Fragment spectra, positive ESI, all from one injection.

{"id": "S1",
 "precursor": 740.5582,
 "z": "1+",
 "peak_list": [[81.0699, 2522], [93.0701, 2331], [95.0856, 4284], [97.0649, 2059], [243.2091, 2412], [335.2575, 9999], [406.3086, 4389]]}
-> Composition C42H79NO7P+; not identified further. (p = 0.99). RT 15.5 min. CE 30.
Annotated peaks: 335.2575 C21H35O3+; 97.0649 C6H9O+; 95.0856 C7H11+; 93.0701 C7H9+; 81.0699 C6H9+

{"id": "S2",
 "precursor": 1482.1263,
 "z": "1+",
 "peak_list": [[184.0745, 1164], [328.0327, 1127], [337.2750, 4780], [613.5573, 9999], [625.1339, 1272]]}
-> No confident match or formula. RT 15.5 min. CE 30.

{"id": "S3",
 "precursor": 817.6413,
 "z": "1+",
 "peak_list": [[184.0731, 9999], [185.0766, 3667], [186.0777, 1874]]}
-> Composition C45H90N2O8P+; not identified further. Another ion of the same compound would help confirm this. (p = 0.94). RT 15.5 min. CE 30.
Annotated peaks: 184.0731 C5H15NO4P+

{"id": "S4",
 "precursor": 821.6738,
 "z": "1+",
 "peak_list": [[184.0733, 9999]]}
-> Composition C45H94N2O8P+; not identified further. (p = 0.98). RT 15.5 min. CE 30.
Annotated peaks: 184.0733 C5H15NO4P+

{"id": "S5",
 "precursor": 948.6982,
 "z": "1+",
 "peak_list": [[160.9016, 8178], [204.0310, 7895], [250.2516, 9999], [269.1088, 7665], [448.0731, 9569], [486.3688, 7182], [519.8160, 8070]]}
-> Not annotated. RT 15.4 min. CE 30.

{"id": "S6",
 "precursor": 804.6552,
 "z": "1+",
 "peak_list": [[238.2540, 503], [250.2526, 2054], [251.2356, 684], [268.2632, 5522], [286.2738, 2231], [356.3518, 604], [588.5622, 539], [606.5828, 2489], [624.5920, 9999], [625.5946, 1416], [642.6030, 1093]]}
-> [M+H]+ of HexCer 39:0;O4, C45H89NO10. (p = 0.99). RT 15.5 min. CE 30.
Annotated peaks: 642.6030 C39H80NO5+ (loss of C6H10O5); 624.5920 C39H78NO4+ (loss of C6H12O6); 356.3518 C22H46NO2+; 286.2738 C17H36NO2+; 268.2632 C17H34NO+; 251.2356 C17H31O+; 250.2526 C17H32N+

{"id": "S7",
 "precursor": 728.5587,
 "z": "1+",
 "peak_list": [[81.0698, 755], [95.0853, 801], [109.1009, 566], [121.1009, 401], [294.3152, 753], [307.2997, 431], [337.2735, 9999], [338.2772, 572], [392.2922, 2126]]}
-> Composition C41H79NO7P+; not identified further. Class: Glycerophospholipids. (p = 1.00). RT 15.5 min. CE 30.
Annotated peaks: 392.2922 C20H43NO4P+; 337.2735 C21H37O3+; 307.2997 C21H39O+; 294.3152 C20H40N+; 121.1009 C9H13+; 109.1009 C8H13+; 95.0853 C7H11+; 81.0698 C6H9+

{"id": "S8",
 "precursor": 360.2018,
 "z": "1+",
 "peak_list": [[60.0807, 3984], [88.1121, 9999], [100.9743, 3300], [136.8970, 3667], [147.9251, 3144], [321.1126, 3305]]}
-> Composition C17H30NO7+; not identified further. Another ion of the same compound would help confirm this. (p = 0.91). RT 15.5 min. CE 30.
Annotated peaks: 88.1121 C5H14N+; 60.0807 C3H10N+

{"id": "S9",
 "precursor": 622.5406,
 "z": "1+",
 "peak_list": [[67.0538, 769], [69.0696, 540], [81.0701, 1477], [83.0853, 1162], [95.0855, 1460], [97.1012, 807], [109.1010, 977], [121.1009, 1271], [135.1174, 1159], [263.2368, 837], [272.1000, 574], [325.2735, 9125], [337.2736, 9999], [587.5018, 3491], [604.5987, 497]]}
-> Level 3: DG 17:1_18:2 | C38H68O5 | [M+NH4]+. RT 15.5 min. CE 30.
Annotated peaks: 587.5018 C38H67O4+ (loss of H2O + NH3); 337.2736 C21H37O3+; 325.2735 C20H37O3+; 263.2368 C18H31O+; 135.1174 C10H15+; 121.1009 C9H13+; 109.1010 C8H13+; 97.1012 C7H13+; 95.0855 C7H11+; 83.0853 C6H11+; 81.0701 C6H9+; 69.0696 C5H9+; 67.0538 C5H7+

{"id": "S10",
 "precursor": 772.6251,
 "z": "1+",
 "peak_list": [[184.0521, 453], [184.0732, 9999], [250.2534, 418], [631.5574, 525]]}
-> Not annotated. RT 15.4 min. CE 30.

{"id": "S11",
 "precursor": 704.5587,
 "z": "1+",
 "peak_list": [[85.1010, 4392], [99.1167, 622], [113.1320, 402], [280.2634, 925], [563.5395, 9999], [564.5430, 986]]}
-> Composition C39H79NO7P+; not identified further. (p = 0.97). RT 15.4 min. CE 30.
Annotated peaks: 563.5395 C37H71O3+ (loss of C2H8NO4P); 280.2634 C18H34NO+; 113.1320 C8H17+; 99.1167 C7H15+; 85.1010 C6H13+

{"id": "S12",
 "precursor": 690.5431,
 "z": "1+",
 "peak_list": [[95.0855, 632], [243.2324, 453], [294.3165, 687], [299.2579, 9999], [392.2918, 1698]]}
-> Likely formula C38H76NO7P ([M+H]+, ion C38H77NO7P+). Class: Glycerophospholipids. (p = 1.00). RT 15.5 min. CE 30.
Annotated peaks: 392.2918 C20H43NO4P+; 299.2579 C18H35O3+; 95.0855 C7H11+

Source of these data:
Source: Caenorhabditis elegans
Mass spectrometer: Thermo Orbitrap ID-X Tribrid
Study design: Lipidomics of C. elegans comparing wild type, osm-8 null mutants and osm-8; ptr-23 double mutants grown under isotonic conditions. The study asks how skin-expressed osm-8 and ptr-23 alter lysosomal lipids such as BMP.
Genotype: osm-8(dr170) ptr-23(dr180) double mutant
Method: positive mode lipidomics, C18
Time: day 1 adult
Material: whole worms (day 1 adults)
Medium: NGM plates with OP50, 51 mM NaCl
Dataset: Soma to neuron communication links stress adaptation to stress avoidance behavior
